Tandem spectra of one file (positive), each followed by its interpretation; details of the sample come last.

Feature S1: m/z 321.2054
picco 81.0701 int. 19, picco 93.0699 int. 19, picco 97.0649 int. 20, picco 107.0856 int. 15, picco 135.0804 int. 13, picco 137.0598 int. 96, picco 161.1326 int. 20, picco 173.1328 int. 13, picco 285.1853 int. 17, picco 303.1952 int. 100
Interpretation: Likely formula C19H28O4 ([M+H]+, ion C19H29O4+). Retention 226 s.
Assigned peaks: m/z 303.1952 C19H27O3+; m/z 285.1853 C19H25O2+; m/z 173.1328 C13H17+; m/z 161.1326 C12H17+; m/z 137.0598 C8H9O2+; m/z 135.0804 C9H11O+; m/z 107.0856 C8H11+; m/z 97.0649 C6H9O+; m/z 93.0699 C7H9+; m/z 81.0701 C6H9+

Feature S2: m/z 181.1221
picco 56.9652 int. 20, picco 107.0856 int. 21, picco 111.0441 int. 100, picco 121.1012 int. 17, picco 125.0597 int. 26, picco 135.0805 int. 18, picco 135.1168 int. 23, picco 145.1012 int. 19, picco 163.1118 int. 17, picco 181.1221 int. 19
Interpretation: Ion formula C11H17O2+; adduct and structure open. Retention 195 s.
Assigned peaks: m/z 181.1221 precursor; m/z 163.1118 C11H15O+; m/z 145.1012 C11H13+; m/z 135.1168 C10H15+; m/z 135.0805 C9H11O+; m/z 125.0597 C7H9O2+; m/z 121.1012 C9H13+; m/z 111.0441 C6H7O2+; m/z 107.0856 C8H11+

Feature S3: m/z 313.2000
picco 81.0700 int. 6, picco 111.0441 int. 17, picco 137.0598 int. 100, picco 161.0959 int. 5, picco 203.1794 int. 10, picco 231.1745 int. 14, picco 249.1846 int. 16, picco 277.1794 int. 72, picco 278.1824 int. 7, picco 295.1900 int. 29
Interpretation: Ion formula C17H29O5+; adduct and structure open. Retention 210 s.
Assigned peaks: m/z 295.1900 C17H27O4+; m/z 277.1794 C17H25O3+; m/z 249.1846 C16H25O2+; m/z 231.1745 C16H23O+; m/z 203.1794 C15H23+; m/z 161.0959 C11H13O+; m/z 137.0598 C8H9O2+; m/z 111.0441 C6H7O2+; m/z 81.0700 C6H9+

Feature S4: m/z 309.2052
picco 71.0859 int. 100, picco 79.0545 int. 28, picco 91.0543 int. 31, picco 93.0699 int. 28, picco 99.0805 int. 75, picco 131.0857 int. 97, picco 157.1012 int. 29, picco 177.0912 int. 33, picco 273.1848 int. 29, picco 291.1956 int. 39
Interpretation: Ion formula C18H29O4+; adduct and structure open. Retention 214 s.
Ranked candidates for C18H30O5 [M+H-H2O]+: CCCCCC(=O)CCC1C(O)CC(O)C1CC=CCC(=O)O (22%); none of these (78%)
Assigned peaks: m/z 291.1956 C18H27O3+; m/z 273.1848 C18H25O2+; m/z 177.0912 C11H13O2+; m/z 157.1012 C12H13+; m/z 131.0857 C10H11+; m/z 99.0805 C6H11O+; m/z 93.0699 C7H9+; m/z 91.0543 C7H7+; m/z 79.0545 C6H7+; m/z 71.0859 C5H11+

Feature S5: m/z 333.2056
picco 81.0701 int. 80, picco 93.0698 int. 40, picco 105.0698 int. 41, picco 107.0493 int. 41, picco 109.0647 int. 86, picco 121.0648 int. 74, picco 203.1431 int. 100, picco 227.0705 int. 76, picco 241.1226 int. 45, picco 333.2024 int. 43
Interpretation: Ion formula C20H29O4+; adduct and structure open. Retention 203 s.
Assigned peaks: m/z 333.2024 precursor; m/z 203.1431 C14H19O+; m/z 121.0648 C8H9O+; m/z 109.0647 C7H9O+; m/z 107.0493 C7H7O+; m/z 105.0698 C8H9+; m/z 93.0698 C7H9+; m/z 81.0701 C6H9+

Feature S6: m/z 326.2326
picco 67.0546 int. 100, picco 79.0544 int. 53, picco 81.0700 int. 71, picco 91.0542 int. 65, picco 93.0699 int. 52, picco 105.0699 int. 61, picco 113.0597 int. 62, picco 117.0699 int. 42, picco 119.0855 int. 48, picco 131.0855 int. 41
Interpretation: Ion formula C18H32NO4+; adduct and structure open. Retention 217 s.
Assigned peaks: m/z 131.0855 C10H11+; m/z 119.0855 C9H11+; m/z 117.0699 C9H9+; m/z 113.0597 C6H9O2+; m/z 105.0699 C8H9+; m/z 93.0699 C7H9+; m/z 91.0542 C7H7+; m/z 81.0700 C6H9+; m/z 79.0544 C6H7+; m/z 67.0546 C5H7+

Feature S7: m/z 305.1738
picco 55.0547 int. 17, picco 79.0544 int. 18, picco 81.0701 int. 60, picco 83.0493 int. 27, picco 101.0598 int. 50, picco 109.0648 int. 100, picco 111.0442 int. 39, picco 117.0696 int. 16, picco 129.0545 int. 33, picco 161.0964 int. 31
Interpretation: Ion formula C18H25O4+; adduct and structure open. Retention 177 s.
Assigned peaks: m/z 161.0964 C11H13O+; m/z 129.0545 C6H9O3+; m/z 117.0696 C9H9+; m/z 111.0442 C6H7O2+; m/z 109.0648 C7H9O+; m/z 101.0598 C5H9O2+; m/z 83.0493 C5H7O+; m/z 81.0701 C6H9+; m/z 79.0544 C6H7+; m/z 55.0547 C4H7+

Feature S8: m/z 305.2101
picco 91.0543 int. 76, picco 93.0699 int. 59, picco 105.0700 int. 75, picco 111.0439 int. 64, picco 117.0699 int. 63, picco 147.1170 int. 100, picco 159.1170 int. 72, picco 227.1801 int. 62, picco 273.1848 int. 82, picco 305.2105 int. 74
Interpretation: Ion formula C19H29O3+; adduct and structure open. Retention 199 s.
Assigned peaks: m/z 305.2105 precursor; m/z 273.1848 C18H25O2+; m/z 227.1801 C17H23+; m/z 159.1170 C12H15+; m/z 147.1170 C11H15+; m/z 117.0699 C9H9+; m/z 111.0439 C6H7O2+; m/z 105.0700 C8H9+; m/z 93.0699 C7H9+; m/z 91.0543 C7H7+

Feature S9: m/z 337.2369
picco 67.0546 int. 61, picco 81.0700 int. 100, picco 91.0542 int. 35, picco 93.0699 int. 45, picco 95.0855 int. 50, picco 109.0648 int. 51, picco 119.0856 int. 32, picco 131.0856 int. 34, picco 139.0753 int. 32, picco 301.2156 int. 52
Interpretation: Ion formula C20H33O4+; adduct and structure open. Retention 201 s.
Assigned peaks: m/z 301.2156 C20H29O2+; m/z 139.0753 C8H11O2+; m/z 131.0856 C10H11+; m/z 119.0856 C9H11+; m/z 109.0648 C7H9O+; m/z 95.0855 C7H11+; m/z 93.0699 C7H9+; m/z 91.0542 C7H7+; m/z 81.0700 C6H9+; m/z 67.0546 C5H7+

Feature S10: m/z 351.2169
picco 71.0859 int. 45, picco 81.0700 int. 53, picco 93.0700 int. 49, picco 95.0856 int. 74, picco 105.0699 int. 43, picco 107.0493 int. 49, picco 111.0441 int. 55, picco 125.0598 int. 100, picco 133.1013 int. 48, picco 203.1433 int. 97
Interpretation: Ion formula C20H31O5+; adduct and structure open. Retention 197 s.
Assigned peaks: m/z 203.1433 C14H19O+; m/z 133.1013 C10H13+; m/z 125.0598 C7H9O2+; m/z 111.0441 C6H7O2+; m/z 107.0493 C7H7O+; m/z 105.0699 C8H9+; m/z 95.0856 C7H11+; m/z 93.0700 C7H9+; m/z 81.0700 C6H9+; m/z 71.0859 C5H11+

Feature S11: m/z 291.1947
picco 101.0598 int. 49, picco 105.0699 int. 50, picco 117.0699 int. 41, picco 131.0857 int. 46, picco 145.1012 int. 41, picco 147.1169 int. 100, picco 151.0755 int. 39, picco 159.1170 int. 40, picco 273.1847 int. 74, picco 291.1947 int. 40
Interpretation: Ion formula C18H27O3+; adduct and structure open. Retention 195 s.
Assigned peaks: m/z 291.1947 precursor; m/z 273.1847 C18H25O2+; m/z 159.1170 C12H15+; m/z 151.0755 C9H11O2+; m/z 147.1169 C11H15+; m/z 145.1012 C11H13+; m/z 131.0857 C10H11+; m/z 117.0699 C9H9+; m/z 105.0699 C8H9+; m/z 101.0598 C5H9O2+

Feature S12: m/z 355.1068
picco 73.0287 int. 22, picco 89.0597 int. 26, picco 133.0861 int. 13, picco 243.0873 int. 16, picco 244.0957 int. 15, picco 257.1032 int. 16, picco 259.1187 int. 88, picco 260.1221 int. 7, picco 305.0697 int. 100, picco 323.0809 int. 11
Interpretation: Likely formula C14H18N4O5S ([M+H]+, ion C14H19N4O5S+). Retention 176 s.
Assigned peaks: m/z 323.0809 C13H15N4O4S+; m/z 305.0697 C13H13N4O3S+; m/z 259.1187 C13H15N4O2+; m/z 257.1032 C13H13N4O2+; m/z 244.0957 C12H12N4O2+•; m/z 243.0873 C12H11N4O2+; m/z 133.0861 C6H13O3+; m/z 89.0597 C4H9O2+; m/z 73.0287 C3H5O2+

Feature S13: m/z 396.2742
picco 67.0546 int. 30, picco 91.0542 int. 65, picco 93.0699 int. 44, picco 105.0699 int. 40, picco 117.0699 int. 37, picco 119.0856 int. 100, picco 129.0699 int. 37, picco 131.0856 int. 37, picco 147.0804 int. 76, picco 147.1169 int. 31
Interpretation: Likely formula C22H34O5 ([M+NH4]+, ion C22H38NO5+). Retention 204 s.
Assigned peaks: m/z 147.1169 C11H15+; m/z 147.0804 C10H11O+; m/z 131.0856 C10H11+; m/z 129.0699 C10H9+; m/z 119.0856 C9H11+; m/z 117.0699 C9H9+; m/z 105.0699 C8H9+; m/z 93.0699 C7H9+; m/z 91.0542 C7H7+; m/z 67.0546 C5H7+

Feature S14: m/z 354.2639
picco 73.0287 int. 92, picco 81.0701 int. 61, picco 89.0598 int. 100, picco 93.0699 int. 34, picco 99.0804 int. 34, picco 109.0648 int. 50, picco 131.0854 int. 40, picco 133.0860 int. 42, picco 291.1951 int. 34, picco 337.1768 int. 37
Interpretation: Likely formula C20H32O4 ([M+NH4]+, ion C20H36NO4+). Retention 215 s.
Assigned peaks: m/z 291.1951 C18H27O3+; m/z 131.0854 C10H11+; m/z 109.0648 C7H9O+; m/z 99.0804 C6H11O+; m/z 93.0699 C7H9+; m/z 81.0701 C6H9+; m/z 73.0287 C3H5O2+

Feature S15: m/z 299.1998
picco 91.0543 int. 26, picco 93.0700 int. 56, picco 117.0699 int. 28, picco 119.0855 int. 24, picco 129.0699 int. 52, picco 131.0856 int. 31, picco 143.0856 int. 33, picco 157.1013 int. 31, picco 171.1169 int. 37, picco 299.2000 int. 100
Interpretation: Ion formula C20H27O2+; adduct and structure open. Retention 205 s.
Assigned peaks: m/z 299.2000 precursor; m/z 171.1169 C13H15+; m/z 157.1013 C12H13+; m/z 143.0856 C11H11+; m/z 131.0856 C10H11+; m/z 129.0699 C10H9+; m/z 119.0855 C9H11+; m/z 117.0699 C9H9+; m/z 93.0700 C7H9+; m/z 91.0543 C7H7+

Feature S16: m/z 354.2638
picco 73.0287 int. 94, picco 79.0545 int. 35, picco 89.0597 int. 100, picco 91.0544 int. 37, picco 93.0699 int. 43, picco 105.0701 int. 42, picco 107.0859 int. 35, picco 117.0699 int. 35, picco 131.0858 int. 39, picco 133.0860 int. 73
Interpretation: Ion formula C20H36NO4+; adduct and structure open. Retention 191 s.
Assigned peaks: m/z 131.0858 C10H11+; m/z 117.0699 C9H9+; m/z 107.0859 C8H11+; m/z 105.0701 C8H9+; m/z 93.0699 C7H9+; m/z 91.0544 C7H7+; m/z 79.0545 C6H7+; m/z 73.0287 C3H5O2+

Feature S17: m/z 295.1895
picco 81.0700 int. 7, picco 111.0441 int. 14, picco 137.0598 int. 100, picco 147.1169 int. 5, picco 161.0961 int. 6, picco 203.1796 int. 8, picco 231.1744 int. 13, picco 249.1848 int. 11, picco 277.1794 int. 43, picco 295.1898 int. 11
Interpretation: Ion formula C17H27O4+; adduct and structure open. Retention 210 s.
Assigned peaks: m/z 295.1898 precursor; m/z 277.1794 C17H25O3+; m/z 249.1848 C16H25O2+; m/z 231.1744 C16H23O+; m/z 203.1796 C15H23+; m/z 161.0961 C11H13O+; m/z 147.1169 C11H15+; m/z 137.0598 C8H9O2+; m/z 111.0441 C6H7O2+; m/z 81.0700 C6H9+

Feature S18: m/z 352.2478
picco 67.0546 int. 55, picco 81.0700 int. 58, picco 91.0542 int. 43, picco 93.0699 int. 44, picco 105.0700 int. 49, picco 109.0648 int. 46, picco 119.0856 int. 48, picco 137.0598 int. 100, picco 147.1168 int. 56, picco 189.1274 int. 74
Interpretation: Likely formula C20H30O4 ([M+NH4]+, ion C20H34NO4+). Retention 225 s.
Assigned peaks: m/z 189.1274 C13H17O+; m/z 147.1168 C11H15+; m/z 137.0598 C8H9O2+; m/z 119.0856 C9H11+; m/z 109.0648 C7H9O+; m/z 105.0700 C8H9+; m/z 93.0699 C7H9+; m/z 91.0542 C7H7+; m/z 81.0700 C6H9+; m/z 67.0546 C5H7+

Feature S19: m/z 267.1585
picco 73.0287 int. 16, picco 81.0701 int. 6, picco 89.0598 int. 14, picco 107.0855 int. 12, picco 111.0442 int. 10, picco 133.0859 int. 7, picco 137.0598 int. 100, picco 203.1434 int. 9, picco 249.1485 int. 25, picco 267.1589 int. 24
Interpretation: Ion formula C15H23O4+; adduct and structure open. Retention 214 s.
Assigned peaks: m/z 267.1589 precursor; m/z 249.1485 C15H21O3+; m/z 203.1434 C14H19O+; m/z 137.0598 C8H9O2+; m/z 111.0442 C6H7O2+; m/z 107.0855 C8H11+; m/z 81.0701 C6H9+; m/z 73.0287 C3H5O2+

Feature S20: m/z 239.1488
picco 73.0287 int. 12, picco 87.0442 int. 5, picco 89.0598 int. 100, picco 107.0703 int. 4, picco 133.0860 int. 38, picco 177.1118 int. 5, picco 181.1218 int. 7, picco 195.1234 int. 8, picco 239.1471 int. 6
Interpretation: Ion formula C10H23O6+; adduct and structure open. Class: Organooxygen compounds. May be an in-source fragment. Retention 196 s.
Assigned peaks: m/z 239.1471 precursor; m/z 195.1234 C8H19O5+; m/z 177.1118 C8H17O4+; m/z 133.0860 C6H13O3+; m/z 107.0703 C4H11O3+; m/z 89.0598 C4H9O2+; m/z 87.0442 C4H7O2+; m/z 73.0287 C3H5O2+

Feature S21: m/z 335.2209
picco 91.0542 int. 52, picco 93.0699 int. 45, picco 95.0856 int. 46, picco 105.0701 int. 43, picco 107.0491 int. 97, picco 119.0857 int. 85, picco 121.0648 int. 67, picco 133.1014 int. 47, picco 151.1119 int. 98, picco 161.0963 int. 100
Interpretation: Ion formula C20H31O4+; adduct and structure open. Retention 213 s.
Assigned peaks: m/z 161.0963 C11H13O+; m/z 151.1119 C10H15O+; m/z 133.1014 C10H13+; m/z 121.0648 C8H9O+; m/z 119.0857 C9H11+; m/z 107.0491 C7H7O+; m/z 105.0701 C8H9+; m/z 95.0856 C7H11+; m/z 93.0699 C7H9+; m/z 91.0542 C7H7+

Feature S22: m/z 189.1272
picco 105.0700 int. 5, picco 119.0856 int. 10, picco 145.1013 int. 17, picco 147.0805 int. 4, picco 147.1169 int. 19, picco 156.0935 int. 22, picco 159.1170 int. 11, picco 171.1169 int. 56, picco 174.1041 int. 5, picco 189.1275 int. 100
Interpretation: Ion formula C13H17O+; adduct and structure open. Retention 179 s.
Assigned peaks: m/z 189.1275 precursor; m/z 171.1169 C13H15+; m/z 159.1170 C12H15+; m/z 156.0935 C12H12+•; m/z 147.1169 C11H15+; m/z 147.0805 C10H11O+; m/z 145.1013 C11H13+; m/z 119.0856 C9H11+; m/z 105.0700 C8H9+

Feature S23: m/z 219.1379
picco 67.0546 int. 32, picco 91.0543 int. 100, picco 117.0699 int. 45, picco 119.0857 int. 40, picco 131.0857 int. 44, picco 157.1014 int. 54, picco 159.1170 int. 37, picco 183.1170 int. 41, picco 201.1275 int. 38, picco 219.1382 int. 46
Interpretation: Ion formula C14H19O2+; adduct and structure open. Retention 223 s.
Assigned peaks: m/z 219.1382 precursor; m/z 201.1275 C14H17O+; m/z 183.1170 C14H15+; m/z 159.1170 C12H15+; m/z 157.1014 C12H13+; m/z 131.0857 C10H11+; m/z 119.0857 C9H11+; m/z 117.0699 C9H9+; m/z 91.0543 C7H7+; m/z 67.0546 C5H7+

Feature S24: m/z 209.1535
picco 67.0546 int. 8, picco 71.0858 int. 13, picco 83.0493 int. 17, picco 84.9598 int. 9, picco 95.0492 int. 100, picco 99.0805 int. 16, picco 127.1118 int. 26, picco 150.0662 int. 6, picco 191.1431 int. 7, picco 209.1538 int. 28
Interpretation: Ion formula C13H21O2+; adduct and structure open. Retention 215 s.
Assigned peaks: m/z 209.1538 precursor; m/z 191.1431 C13H19O+; m/z 127.1118 C8H15O+; m/z 99.0805 C6H11O+; m/z 95.0492 C6H7O+; m/z 83.0493 C5H7O+; m/z 71.0858 C5H11+; m/z 67.0546 C5H7+

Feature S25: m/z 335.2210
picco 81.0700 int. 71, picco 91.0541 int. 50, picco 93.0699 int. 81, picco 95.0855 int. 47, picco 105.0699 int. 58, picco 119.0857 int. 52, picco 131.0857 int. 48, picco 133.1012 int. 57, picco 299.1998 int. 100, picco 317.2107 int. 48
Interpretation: Ion formula C20H31O4+; adduct and structure open. Retention 190 s.
Assigned peaks: m/z 317.2107 C20H29O3+; m/z 299.1998 C20H27O2+; m/z 133.1012 C10H13+; m/z 131.0857 C10H11+; m/z 119.0857 C9H11+; m/z 105.0699 C8H9+; m/z 95.0855 C7H11+; m/z 93.0699 C7H9+; m/z 91.0541 C7H7+; m/z 81.0700 C6H9+

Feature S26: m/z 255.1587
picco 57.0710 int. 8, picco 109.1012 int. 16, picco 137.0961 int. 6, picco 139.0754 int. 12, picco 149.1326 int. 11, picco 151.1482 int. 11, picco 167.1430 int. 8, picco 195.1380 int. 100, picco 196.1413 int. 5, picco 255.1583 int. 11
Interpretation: Likely formula C14H22O4 ([M+H]+, ion C14H23O4+). Retention 202 s.
Assigned peaks: m/z 255.1583 precursor; m/z 195.1380 C12H19O2+; m/z 167.1430 C11H19O+; m/z 151.1482 C11H19+; m/z 149.1326 C11H17+; m/z 139.0754 C8H11O2+; m/z 137.0961 C9H13O+; m/z 109.1012 C8H13+

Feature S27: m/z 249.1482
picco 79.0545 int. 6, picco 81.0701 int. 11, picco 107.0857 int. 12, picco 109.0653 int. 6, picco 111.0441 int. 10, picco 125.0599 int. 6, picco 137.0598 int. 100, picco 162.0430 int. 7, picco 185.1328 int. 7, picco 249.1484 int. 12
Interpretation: Ion formula C15H21O3+; adduct and structure open. Retention 182 s.
Assigned peaks: m/z 249.1484 precursor; m/z 185.1328 C14H17+; m/z 137.0598 C8H9O2+; m/z 125.0599 C7H9O2+; m/z 111.0441 C6H7O2+; m/z 109.0653 C7H9O+; m/z 107.0857 C8H11+; m/z 81.0701 C6H9+; m/z 79.0545 C6H7+

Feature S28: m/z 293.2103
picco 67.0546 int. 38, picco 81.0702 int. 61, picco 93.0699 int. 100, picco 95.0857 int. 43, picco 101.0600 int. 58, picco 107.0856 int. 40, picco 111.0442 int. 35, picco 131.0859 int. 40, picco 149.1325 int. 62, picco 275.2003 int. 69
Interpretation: Ion formula C18H29O3+; adduct and structure open. Class: Fatty Acyls. Retention 187 s.
Assigned peaks: m/z 275.2003 C18H27O2+; m/z 149.1325 C11H17+; m/z 131.0859 C10H11+; m/z 111.0442 C6H7O2+; m/z 107.0856 C8H11+; m/z 101.0600 C5H9O2+; m/z 95.0857 C7H11+; m/z 93.0699 C7H9+; m/z 81.0702 C6H9+; m/z 67.0546 C5H7+

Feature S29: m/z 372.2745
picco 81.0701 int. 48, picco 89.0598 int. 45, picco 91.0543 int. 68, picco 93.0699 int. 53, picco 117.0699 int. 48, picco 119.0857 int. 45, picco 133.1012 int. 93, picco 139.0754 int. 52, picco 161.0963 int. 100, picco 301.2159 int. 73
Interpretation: Likely formula C20H34O5 ([M+NH4]+, ion C20H38NO5+). Class: Fatty Acyls. Retention 200 s.
Ranked candidates for C20H34O5 [M+NH4]+: 13,14-dihydro-15-keto-PGF2alpha (LMFA03010027), CCCCCC(=O)CCC1C(O)CC(O)C1CC=CCCCC(=O)O (35%); none of these (65%)
Assigned peaks: m/z 301.2159 C20H29O2+; m/z 161.0963 C11H13O+; m/z 139.0754 C8H11O2+; m/z 133.1012 C10H13+; m/z 119.0857 C9H11+; m/z 117.0699 C9H9+; m/z 93.0699 C7H9+; m/z 91.0543 C7H7+; m/z 81.0701 C6H9+

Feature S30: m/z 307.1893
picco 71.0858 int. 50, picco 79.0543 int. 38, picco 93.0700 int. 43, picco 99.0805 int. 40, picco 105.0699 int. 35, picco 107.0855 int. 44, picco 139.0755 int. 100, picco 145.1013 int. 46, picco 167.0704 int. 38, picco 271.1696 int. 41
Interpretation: Ion formula C18H27O4+; adduct and structure open. Retention 228 s.
Assigned peaks: m/z 271.1696 C18H23O2+; m/z 167.0704 C9H11O3+; m/z 145.1013 C11H13+; m/z 139.0755 C8H11O2+; m/z 107.0855 C8H11+; m/z 105.0699 C8H9+; m/z 99.0805 C6H11O+; m/z 93.0700 C7H9+; m/z 79.0543 C6H7+; m/z 71.0858 C5H11+

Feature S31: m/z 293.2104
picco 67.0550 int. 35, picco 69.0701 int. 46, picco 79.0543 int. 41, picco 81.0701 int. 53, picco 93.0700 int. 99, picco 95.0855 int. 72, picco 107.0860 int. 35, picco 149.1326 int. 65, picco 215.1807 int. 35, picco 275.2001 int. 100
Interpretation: Ion formula C18H29O3+; adduct and structure open. Retention 229 s.
Assigned peaks: m/z 275.2001 C18H27O2+; m/z 149.1326 C11H17+; m/z 107.0860 C8H11+; m/z 95.0855 C7H11+; m/z 93.0700 C7H9+; m/z 81.0701 C6H9+; m/z 79.0543 C6H7+; m/z 69.0701 C5H9+; m/z 67.0550 C5H7+

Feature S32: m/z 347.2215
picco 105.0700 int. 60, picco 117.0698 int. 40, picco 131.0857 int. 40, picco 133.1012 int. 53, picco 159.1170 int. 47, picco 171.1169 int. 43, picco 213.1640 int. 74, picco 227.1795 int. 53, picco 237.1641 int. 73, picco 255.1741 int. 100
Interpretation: Ion formula C21H31O4+; adduct and structure open. Retention 204 s.
Assigned peaks: m/z 255.1741 C18H23O+; m/z 237.1641 C18H21+; m/z 227.1795 C17H23+; m/z 213.1640 C16H21+; m/z 171.1169 C13H15+; m/z 159.1170 C12H15+; m/z 133.1012 C10H13+; m/z 131.0857 C10H11+; m/z 117.0698 C9H9+; m/z 105.0700 C8H9+

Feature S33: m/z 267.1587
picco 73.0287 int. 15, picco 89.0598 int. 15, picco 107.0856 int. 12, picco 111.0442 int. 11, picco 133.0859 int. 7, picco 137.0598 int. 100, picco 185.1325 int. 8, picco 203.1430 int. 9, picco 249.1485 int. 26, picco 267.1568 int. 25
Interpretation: Ion formula C15H23O4+; adduct and structure open. Retention 181 s.
Assigned peaks: m/z 267.1568 precursor; m/z 249.1485 C15H21O3+; m/z 203.1430 C14H19O+; m/z 185.1325 C14H17+; m/z 137.0598 C8H9O2+; m/z 111.0442 C6H7O2+; m/z 107.0856 C8H11+; m/z 73.0287 C3H5O2+

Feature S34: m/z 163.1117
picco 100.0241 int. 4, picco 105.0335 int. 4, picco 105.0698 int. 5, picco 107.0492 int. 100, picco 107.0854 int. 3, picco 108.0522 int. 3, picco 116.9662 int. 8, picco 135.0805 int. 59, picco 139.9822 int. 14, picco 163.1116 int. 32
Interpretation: Ion formula C11H15O+; adduct and structure open. Retention 187 s.
Ranked candidates for C11H16O2 [M+H-H2O]+: 1-(4-ethoxyphenyl)propan-1-ol, CCOc1ccc(C(O)CC)cc1 (18%); none of these (82%)
Assigned peaks: m/z 163.1116 precursor; m/z 135.0805 C9H11O+; m/z 107.0492 C7H7O+; m/z 105.0698 C8H9+

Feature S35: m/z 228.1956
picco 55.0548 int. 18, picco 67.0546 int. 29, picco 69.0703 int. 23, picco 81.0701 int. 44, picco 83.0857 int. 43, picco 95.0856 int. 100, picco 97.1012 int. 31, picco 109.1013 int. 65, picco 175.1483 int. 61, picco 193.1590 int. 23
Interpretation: Ion formula C13H26NO2+; adduct and structure open. Class: Fatty Acyls. Retention 197 s.
Assigned peaks: m/z 193.1590 C13H21O+; m/z 175.1483 C13H19+; m/z 109.1013 C8H13+; m/z 97.1012 C7H13+; m/z 95.0856 C7H11+; m/z 83.0857 C6H11+; m/z 81.0701 C6H9+; m/z 69.0703 C5H9+; m/z 67.0546 C5H7+; m/z 55.0548 C4H7+

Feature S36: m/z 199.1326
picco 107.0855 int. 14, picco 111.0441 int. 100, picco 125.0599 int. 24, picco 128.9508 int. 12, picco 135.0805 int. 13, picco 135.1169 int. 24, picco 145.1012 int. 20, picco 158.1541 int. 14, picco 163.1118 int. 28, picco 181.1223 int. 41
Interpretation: Ion formula C11H19O3+; adduct and structure open. Retention 196 s.
Assigned peaks: m/z 181.1223 C11H17O2+; m/z 163.1118 C11H15O+; m/z 145.1012 C11H13+; m/z 135.1169 C10H15+; m/z 135.0805 C9H11O+; m/z 125.0599 C7H9O2+; m/z 111.0441 C6H7O2+; m/z 107.0855 C8H11+

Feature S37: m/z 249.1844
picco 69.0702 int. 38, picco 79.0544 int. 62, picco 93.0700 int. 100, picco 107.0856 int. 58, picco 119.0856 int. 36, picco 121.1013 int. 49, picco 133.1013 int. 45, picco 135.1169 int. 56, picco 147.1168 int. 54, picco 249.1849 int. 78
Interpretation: Ion formula C16H25O2+; adduct and structure open. Retention 225 s.
Assigned peaks: m/z 249.1849 precursor; m/z 147.1168 C11H15+; m/z 135.1169 C10H15+; m/z 133.1013 C10H13+; m/z 121.1013 C9H13+; m/z 119.0856 C9H11+; m/z 107.0856 C8H11+; m/z 93.0700 C7H9+; m/z 79.0544 C6H7+; m/z 69.0702 C5H9+

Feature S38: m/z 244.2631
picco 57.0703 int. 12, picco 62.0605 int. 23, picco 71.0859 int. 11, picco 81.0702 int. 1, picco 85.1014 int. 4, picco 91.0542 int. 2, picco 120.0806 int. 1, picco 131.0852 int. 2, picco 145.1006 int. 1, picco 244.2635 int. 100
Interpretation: Likely formula C15H33NO ([M+H]+, ion C15H34NO+). Retention 218 s.
Ranked candidates for C15H33NO [M+H]+: 2-(tridecan-2-ylamino)ethanol, CCCCCCCCCCCC(C)NCCO (15%); none of these (85%)
Assigned peaks: m/z 244.2635 precursor; m/z 85.1014 C6H13+; m/z 81.0702 C6H9+; m/z 71.0859 C5H11+; m/z 62.0605 C2H8NO+; m/z 57.0703 C4H9+

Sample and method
Source given for the study: environmental samples
Mass spectrometer: Q Exactive
Preparation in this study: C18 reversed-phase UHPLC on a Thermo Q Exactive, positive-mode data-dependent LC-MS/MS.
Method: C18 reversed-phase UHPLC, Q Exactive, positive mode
Title: EMP 500 Metabolomics
